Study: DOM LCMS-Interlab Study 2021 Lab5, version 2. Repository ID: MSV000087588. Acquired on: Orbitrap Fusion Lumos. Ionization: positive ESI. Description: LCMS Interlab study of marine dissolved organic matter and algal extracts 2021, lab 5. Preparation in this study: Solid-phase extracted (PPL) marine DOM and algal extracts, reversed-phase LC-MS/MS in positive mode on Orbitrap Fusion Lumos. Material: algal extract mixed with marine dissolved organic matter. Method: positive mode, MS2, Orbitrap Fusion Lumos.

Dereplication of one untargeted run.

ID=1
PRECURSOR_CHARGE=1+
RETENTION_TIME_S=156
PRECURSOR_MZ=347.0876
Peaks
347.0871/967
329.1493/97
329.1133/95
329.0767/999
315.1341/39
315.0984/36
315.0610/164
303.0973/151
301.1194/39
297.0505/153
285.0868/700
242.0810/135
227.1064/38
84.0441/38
Assigned ions: 329.0767 C16H13N2O6+, 315.0610 C15H11N2O6+, 297.0505 C15H9N2O5+, 285.0868 C15H13N2O4+. Ion C16H15N2O7+, likely [M+H]+ of C16H14N2O7; structure open.
Structure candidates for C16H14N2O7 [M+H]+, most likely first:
  COC(=O)c1c(C)nc(CO)c(C(=O)O)c1-c1ccccc1[N+](=O)[O-]: 0.20
  something else: 0.80

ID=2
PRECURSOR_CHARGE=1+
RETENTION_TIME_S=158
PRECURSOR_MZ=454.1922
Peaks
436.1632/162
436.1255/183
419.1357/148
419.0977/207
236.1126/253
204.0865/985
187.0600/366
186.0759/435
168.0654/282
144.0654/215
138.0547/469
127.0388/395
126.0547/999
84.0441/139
Peaks explained: 204.0865 C8H14NO5+, 186.0759 C8H12NO4+, 138.0547 C7H8NO2+, 126.0547 C6H8NO2+. Ion C18H32NO12+, likely [M+H]+ of C18H31NO12; structure open. Likely class: Organooxygen compounds.

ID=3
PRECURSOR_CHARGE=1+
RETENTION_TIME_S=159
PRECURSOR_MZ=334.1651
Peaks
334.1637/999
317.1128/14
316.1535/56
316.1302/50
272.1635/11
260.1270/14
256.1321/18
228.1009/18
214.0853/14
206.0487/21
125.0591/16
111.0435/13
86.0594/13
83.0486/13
Assigned ions: 316.1535 C18H22NO4+, 260.1270 C15H18NO3+, 256.1321 C16H18NO2+, 228.1009 C14H14NO2+, 214.0853 C13H12NO2+, 125.0591 C7H9O2+. Ion C18H24NO5+, likely [M+H]+ of C18H23NO5; structure open.

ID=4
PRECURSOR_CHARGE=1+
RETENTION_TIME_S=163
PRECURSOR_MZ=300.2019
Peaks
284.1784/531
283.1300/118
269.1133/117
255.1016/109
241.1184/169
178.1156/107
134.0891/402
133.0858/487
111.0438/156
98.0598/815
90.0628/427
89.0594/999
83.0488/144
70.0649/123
Composition C12H30NO7+; not identified further. Another ion of the same compound would help confirm this.

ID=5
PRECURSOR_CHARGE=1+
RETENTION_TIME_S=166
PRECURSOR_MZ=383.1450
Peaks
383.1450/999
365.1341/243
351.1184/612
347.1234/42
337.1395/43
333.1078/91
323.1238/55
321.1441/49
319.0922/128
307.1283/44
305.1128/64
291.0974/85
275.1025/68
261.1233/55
Fragments: 365.1341 C17H21N2O7+, 351.1184 C16H19N2O7+, 319.0922 C15H15N2O6+. Ion C17H23N2O8+, likely [M+H]+ of C17H22N2O8; structure open.

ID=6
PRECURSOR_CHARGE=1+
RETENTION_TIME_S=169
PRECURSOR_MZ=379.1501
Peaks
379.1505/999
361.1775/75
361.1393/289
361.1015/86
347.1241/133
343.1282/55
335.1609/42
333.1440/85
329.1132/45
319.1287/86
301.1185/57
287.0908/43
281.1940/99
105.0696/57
Fragment formulas: 361.1393 C18H21N2O6+, 347.1241 C17H19N2O6+. Composition C18H23N2O7+; not identified further.

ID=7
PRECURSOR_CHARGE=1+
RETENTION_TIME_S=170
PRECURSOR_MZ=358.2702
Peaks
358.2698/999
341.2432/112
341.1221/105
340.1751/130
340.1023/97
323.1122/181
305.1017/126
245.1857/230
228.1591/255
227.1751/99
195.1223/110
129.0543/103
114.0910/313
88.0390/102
Peaks explained: 341.2432 C18H33N2O4+, 245.1857 C12H25N2O3+, 228.1591 C12H22NO3+, 114.0910 C6H12NO+. Ion C18H36N3O4+, likely [M+H]+ of C18H35N3O4; structure open.
Structure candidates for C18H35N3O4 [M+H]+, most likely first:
  6-[6-(6-aminohexanoylamino)hexanoylamino]hexanoic acid, NCCCCCC(=O)NCCCCCC(=O)NCCCCCC(=O)O: 0.53
  something else: 0.47

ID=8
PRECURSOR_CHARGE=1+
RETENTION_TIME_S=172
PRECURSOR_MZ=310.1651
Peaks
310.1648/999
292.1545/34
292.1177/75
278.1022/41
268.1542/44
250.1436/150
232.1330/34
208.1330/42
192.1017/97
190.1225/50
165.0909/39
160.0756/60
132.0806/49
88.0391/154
Peaks explained: 250.1436 C14H20NO3+, 192.1017 C11H14NO2+, 88.0391 C3H6NO2+. Composition C16H24NO5+; not identified further.

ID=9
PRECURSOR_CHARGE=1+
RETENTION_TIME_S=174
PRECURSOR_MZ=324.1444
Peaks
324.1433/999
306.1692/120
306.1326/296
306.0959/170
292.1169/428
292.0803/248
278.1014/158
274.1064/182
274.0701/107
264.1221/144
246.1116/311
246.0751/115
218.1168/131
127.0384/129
Assigned ions: 306.1326 C16H20NO5+, 292.1169 C15H18NO5+, 274.1064 C15H16NO4+, 246.1116 C14H16NO3+. Ion C16H22NO6+, likely [M+H]+ of C16H21NO6; structure open.

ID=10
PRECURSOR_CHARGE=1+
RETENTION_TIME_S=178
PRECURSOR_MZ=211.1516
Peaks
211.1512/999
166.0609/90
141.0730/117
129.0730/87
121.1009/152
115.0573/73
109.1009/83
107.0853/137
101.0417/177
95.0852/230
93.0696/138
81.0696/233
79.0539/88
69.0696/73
Fragment formulas: 121.1009 C9H13+, 101.0417 C5H9S+, 95.0852 C7H11+, 81.0696 C6H9+. Composition C13H23S+; not identified further.

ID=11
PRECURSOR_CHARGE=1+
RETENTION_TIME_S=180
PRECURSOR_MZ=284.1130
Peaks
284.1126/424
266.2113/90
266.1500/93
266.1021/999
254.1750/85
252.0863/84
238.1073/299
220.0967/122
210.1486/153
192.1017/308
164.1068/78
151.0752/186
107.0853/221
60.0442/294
Peaks explained: 266.1021 C13H16NO5+, 192.1017 C11H14NO2+. Ion C13H18NO6+, likely [M+H]+ of C13H17NO6; structure open.

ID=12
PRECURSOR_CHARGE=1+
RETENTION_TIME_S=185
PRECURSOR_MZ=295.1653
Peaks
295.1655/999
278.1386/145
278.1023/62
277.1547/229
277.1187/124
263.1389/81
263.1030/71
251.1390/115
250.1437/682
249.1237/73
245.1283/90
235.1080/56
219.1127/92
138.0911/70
Fragment formulas: 277.1547 C15H21N2O3+, 250.1437 C14H20NO3+. Composition C15H23N2O4+; not identified further.

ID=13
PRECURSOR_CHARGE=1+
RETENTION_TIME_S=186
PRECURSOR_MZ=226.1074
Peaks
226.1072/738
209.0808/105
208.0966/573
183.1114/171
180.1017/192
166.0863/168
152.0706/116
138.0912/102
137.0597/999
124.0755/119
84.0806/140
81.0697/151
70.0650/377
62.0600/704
Main product ions: 208.0966 C11H14NO3+, 137.0597 C8H9O2+, 62.0600 C2H8NO+. Ion C11H16NO4+, likely [M+H]+ of C11H15NO4; structure open.

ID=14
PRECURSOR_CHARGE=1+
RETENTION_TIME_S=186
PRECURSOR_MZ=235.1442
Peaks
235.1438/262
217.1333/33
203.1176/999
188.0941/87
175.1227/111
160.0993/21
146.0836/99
Fragment formulas: 203.1176 C12H15N2O+, 175.1227 C11H15N2+. Ion C13H19N2O2+, likely [M+H]+ of C13H18N2O2; structure open.

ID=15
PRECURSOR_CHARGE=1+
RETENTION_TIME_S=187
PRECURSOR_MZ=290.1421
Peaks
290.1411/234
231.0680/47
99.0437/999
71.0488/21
Fragments: 231.0680 C10H15O4S+, 99.0437 C5H7O2+. Composition C13H24NO4S+; not identified further.

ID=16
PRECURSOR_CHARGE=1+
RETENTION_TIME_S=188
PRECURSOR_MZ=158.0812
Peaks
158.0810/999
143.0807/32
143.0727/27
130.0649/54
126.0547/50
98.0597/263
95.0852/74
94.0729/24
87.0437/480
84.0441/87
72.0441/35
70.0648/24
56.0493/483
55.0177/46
Peaks explained: 98.0597 C5H8NO+, 87.0437 C4H7O2+, 56.0493 C3H6N+. Composition C7H12NO3+; not identified further.

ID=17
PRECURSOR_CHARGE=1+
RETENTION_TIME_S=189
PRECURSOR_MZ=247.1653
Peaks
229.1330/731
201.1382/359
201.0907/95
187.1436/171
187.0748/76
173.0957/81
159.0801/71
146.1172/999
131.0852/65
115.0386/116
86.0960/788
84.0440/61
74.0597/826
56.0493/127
Assigned ions: 146.1172 C7H16NO2+, 74.0597 C3H8NO+. Ion C11H23N2O4+, likely [M+H]+ of C11H22N2O4; structure open. Likely class: Carboxylic acids and derivatives.
Structure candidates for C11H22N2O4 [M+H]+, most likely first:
  COC(=O)C(CC(C)C)NC(=O)C(N)C(C)O (in silico): 0.10
  CCC(C)C(NC(=O)C(N)C(C)O)C(=O)OC (in silico): 0.03
  something else: 0.87

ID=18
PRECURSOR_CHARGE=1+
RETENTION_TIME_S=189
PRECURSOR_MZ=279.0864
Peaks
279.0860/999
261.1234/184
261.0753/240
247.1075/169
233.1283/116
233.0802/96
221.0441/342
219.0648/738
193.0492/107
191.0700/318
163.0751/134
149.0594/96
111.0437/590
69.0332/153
Composition C14H15O6+; not identified further.

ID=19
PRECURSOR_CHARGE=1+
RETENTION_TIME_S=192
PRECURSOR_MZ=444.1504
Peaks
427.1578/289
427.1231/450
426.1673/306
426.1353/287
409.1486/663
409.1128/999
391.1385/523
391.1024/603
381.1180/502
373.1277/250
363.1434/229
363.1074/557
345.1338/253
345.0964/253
Fragments: 409.1128 C19H21O10+, 391.1024 C19H19O9+, 363.1074 C18H19O8+. Ion C19H26NO11+, likely [M+NH4]+ of C19H22O11; structure open.
Structure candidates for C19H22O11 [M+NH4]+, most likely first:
  CC(C)(C)C1CC2OC(=O)C34OC5OC(=O)C(O)C51C23C(O)C1OC(=O)C(O)C14O: 0.10
  something else: 0.90

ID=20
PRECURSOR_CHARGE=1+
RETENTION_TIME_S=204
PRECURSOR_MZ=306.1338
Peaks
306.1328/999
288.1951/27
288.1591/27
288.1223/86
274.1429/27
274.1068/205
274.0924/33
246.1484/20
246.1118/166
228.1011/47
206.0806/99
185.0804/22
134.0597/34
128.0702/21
Fragment formulas: 288.1223 C16H18NO4+, 274.1068 C15H16NO4+, 246.1118 C14H16NO3+, 228.1011 C14H14NO2+, 206.0806 C11H12NO3+, 134.0597 C8H8NO+. Composition C16H20NO5+; not identified further.

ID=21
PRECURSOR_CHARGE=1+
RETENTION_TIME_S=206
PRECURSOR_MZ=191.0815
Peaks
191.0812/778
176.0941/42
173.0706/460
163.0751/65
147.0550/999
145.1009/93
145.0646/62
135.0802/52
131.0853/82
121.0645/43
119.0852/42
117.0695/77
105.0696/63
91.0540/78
Assigned ions: 173.0706 C10H9N2O+, 147.0550 C8H7N2O+, 117.0695 C9H9+, 91.0540 C7H7+. Composition C10H11N2O2+; not identified further.

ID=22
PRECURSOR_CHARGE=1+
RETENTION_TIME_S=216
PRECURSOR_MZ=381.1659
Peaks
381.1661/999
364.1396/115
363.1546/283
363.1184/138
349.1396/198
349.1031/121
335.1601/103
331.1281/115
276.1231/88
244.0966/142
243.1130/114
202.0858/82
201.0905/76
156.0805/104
Main product ions: 363.1546 C18H23N2O6+, 349.1396 C17H21N2O6+, 244.0966 C14H14NO3+. Ion C18H25N2O7+, likely [M+H]+ of C18H24N2O7; structure open.

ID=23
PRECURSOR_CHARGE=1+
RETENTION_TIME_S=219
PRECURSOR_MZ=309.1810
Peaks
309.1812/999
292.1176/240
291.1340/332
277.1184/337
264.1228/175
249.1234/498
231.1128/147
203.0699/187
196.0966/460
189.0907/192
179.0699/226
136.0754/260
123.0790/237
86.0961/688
Assigned ions: 249.1234 C13H17N2O3+, 196.0966 C10H14NO3+, 86.0961 C5H12N+. Ion C16H25N2O4+, likely [M+H]+ of C16H24N2O4; structure open. Likely class: Carboxylic acids and derivatives.
Structure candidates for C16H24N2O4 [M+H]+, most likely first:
  COC(=O)C(Cc1ccc(O)cc1)NC(=O)C(N)CC(C)C: 0.18
  something else: 0.82

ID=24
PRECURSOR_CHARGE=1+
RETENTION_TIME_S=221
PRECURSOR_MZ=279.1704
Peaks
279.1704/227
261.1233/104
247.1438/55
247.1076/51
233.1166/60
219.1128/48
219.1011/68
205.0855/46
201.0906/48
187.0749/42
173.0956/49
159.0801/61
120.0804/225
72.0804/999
Assigned ions: 247.1438 C14H19N2O2+, 233.1166 C14H17O3+, 219.1011 C13H15O3+, 159.0801 C11H11O+, 120.0804 C8H10N+, 72.0804 C4H10N+. Ion C15H23N2O3+, likely [M+H]+ of C15H22N2O3; structure open. Likely class: Carboxylic acids and derivatives.

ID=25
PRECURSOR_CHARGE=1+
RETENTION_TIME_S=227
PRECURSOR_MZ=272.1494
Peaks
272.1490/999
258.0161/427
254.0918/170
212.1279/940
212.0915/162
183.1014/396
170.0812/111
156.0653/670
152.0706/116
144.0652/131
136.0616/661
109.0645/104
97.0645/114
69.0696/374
Fragment formulas: 212.1279 C11H18NO3+, 183.1014 C10H15O3+, 156.0653 C7H10NO3+. Composition C13H22NO5+; not identified further. Likely class: Carboxylic acids and derivatives.

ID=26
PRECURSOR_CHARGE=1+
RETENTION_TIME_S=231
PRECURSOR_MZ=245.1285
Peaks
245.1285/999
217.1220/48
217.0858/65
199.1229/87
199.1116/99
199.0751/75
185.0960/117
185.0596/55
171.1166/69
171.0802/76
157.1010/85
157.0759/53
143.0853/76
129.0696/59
Fragments: 199.1229 C13H15N2+, 185.0960 C13H13O+. Composition C14H17N2O2+; not identified further.

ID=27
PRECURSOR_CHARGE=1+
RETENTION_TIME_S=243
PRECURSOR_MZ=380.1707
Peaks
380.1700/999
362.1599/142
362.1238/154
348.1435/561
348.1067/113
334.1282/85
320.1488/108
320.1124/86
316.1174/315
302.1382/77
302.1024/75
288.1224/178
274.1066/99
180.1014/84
Fragment formulas: 348.1435 C18H22NO6+, 316.1174 C17H18NO5+. Composition C19H26NO7+; not identified further.

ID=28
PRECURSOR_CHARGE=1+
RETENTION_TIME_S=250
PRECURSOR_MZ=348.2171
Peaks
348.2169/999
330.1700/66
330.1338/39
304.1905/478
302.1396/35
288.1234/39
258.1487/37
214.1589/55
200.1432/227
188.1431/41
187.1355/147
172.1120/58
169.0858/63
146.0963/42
Assigned ions: 304.1905 C18H26NO3+, 200.1432 C14H18N+. Ion C20H30NO4+, likely [M+H]+ of C20H29NO4; structure open.

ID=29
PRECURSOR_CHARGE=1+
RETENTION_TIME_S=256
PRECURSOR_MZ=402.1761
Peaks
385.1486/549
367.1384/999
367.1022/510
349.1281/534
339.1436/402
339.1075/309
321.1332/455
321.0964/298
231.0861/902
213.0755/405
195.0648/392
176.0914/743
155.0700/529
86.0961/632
Assigned ions: 385.1486 C18H25O9+, 367.1384 C18H23O8+, 349.1281 C18H21O7+, 231.0861 C10H15O6+, 176.0914 C7H14NO4+, 155.0700 C8H11O3+. Composition C18H28NO9+; not identified further.

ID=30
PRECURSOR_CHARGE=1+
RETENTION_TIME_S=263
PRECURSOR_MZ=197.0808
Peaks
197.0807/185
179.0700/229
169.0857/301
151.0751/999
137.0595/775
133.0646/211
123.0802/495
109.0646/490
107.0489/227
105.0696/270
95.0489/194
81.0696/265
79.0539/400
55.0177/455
Fragment formulas: 151.0751 C9H11O2+, 137.0595 C8H9O2+, 123.0802 C8H11O+, 109.0646 C7H9O+. Composition C10H13O4+; not identified further.

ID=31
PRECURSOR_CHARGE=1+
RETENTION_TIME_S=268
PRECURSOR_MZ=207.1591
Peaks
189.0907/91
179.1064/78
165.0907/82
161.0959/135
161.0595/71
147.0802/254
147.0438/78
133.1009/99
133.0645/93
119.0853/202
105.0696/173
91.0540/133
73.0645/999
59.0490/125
Assigned ions: 119.0853 C9H11+, 105.0696 C8H9+, 73.0645 C4H9O+. Ion C10H23O4+, likely [M+H]+ of C10H22O4; structure open. Likely class: Organooxygen compounds.
Structure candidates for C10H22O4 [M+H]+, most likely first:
  COCC(C)OCC(C)OCC(C)O: 0.23
  2-[2-(2-methoxypropoxy)propoxy]propan-1-ol, COC(C)COC(C)COC(C)CO: 0.03
  something else: 0.74

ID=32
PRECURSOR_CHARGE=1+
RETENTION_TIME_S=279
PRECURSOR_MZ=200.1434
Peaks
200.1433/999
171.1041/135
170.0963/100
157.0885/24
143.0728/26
Ion C14H18N+, likely [M+H]+ of C14H17N; structure open. Likely class: Quinolines and derivatives.

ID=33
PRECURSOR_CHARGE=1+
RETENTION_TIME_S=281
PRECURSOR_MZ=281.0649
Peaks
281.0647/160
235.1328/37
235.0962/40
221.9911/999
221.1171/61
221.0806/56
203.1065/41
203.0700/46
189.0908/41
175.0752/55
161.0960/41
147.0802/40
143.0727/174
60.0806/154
Main product ions: 221.9911 C10H9BrN+, 60.0806 C3H10N+. Composition C13H18BrN2+; not identified further.
Structure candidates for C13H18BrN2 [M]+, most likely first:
  2-(5-bromo-1H-indol-3-yl)ethyl-trimethylazanium, C[N+](C)(C)CCc1c[nH]c2ccc(Br)cc12: 0.07
  C[N+](C)(C)CCc1c[nH]c2cc(Br)ccc12 (in silico): 0.06
  something else: 0.87
